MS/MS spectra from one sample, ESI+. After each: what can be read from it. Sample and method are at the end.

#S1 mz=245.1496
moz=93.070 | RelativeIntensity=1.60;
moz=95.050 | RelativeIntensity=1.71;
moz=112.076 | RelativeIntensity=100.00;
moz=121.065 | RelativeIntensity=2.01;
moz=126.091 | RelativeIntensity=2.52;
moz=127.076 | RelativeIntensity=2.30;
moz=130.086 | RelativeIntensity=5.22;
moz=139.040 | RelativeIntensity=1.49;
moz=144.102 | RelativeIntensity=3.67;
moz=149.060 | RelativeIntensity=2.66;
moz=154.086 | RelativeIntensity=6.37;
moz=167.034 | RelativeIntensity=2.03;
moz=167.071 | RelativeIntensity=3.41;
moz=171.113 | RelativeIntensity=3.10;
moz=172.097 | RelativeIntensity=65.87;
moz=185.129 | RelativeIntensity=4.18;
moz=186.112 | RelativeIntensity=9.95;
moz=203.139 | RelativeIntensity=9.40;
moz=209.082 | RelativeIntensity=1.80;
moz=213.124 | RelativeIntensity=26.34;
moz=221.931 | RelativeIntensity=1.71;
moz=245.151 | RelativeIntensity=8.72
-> Ion formula C11H21N2O4+; adduct and structure open. Estimated probability 0.99. Observed at 129 s.
Peak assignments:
112.076 = C6H10NO+
130.086 = C6H12NO2+
154.086 = C8H12NO2+ (loss of C3H9NO2)
172.097 = C8H14NO3+ (loss of C3H7NO)
185.129 = C9H17N2O2+ (loss of C2H4O2)
186.112 = C9H16NO3+ (loss of C2H5NO)
203.139 = C9H19N2O3+ (loss of C2H2O)
213.124 = C10H17N2O3+ (loss of CH4O)
245.151 = C11H21N2O4+ precursor

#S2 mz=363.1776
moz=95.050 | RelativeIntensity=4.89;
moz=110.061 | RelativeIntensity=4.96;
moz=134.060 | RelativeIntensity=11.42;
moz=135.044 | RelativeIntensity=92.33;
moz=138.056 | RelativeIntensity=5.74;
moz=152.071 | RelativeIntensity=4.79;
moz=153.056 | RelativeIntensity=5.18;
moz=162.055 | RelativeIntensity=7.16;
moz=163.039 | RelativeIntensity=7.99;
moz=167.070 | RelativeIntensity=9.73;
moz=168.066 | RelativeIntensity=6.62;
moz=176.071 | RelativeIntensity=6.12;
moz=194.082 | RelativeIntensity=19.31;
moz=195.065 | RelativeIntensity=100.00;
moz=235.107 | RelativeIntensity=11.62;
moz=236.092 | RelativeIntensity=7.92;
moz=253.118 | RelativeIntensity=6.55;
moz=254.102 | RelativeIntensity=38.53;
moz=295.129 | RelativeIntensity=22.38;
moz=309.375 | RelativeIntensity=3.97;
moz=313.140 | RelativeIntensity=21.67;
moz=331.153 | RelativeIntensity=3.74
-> C15H27N2O8+; most likely C15H26N2O8 as [M+H]+. No structure assigned. Estimated probability 0.94. Observed at 127 s.
Ranked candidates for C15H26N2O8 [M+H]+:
COC(=O)C1(OC)CC(O)C(NC(C)=O)C(C(NC(C)=O)C(C)O)O1 (in silico) (0.14)
something else (0.86)
Peak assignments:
95.050 = C6H7O+
110.061 = C6H8NO+
134.060 = C8H8NO+
135.044 = C8H7O2+
138.056 = C7H8NO2+
152.071 = C8H10NO2+
153.056 = C8H9O3+
162.055 = C9H8NO2+
163.039 = C9H7O3+
167.070 = C9H11O3+
168.066 = C8H10NO3+
176.071 = C10H10NO2+
194.082 = C10H12NO3+
195.065 = C10H11O4+
236.092 = C12H14NO4+
253.118 = C12H17N2O4+
254.102 = C12H16NO5+
295.129 = C14H19N2O5+ (loss of CH8O3)
313.140 = C14H21N2O6+ (loss of CH6O2)

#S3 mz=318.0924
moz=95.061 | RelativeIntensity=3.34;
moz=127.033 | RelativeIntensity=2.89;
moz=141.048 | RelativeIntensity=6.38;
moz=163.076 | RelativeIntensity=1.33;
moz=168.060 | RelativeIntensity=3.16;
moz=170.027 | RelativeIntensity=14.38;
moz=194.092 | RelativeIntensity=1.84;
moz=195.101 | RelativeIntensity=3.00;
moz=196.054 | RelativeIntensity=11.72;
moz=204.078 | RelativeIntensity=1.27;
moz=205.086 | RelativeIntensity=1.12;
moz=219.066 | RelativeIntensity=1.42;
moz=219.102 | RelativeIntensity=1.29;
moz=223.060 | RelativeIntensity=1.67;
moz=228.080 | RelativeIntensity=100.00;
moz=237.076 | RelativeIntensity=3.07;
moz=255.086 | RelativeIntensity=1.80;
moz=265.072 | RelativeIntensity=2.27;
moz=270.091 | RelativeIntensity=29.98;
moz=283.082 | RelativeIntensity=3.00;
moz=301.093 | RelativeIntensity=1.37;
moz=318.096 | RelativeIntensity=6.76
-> No confident match or formula. Observed at 138 s.

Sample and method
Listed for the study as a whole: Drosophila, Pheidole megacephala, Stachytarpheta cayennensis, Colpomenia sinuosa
Mass spectrometer: Q Exactive
This injection: latitude and longitude as deposited: 21.64 N, 158.06 W; method: C18 reverse phase, positive mode, Q Exactive; material: seawater dissolved organic matter; extract: methanol (100%)
Dataset: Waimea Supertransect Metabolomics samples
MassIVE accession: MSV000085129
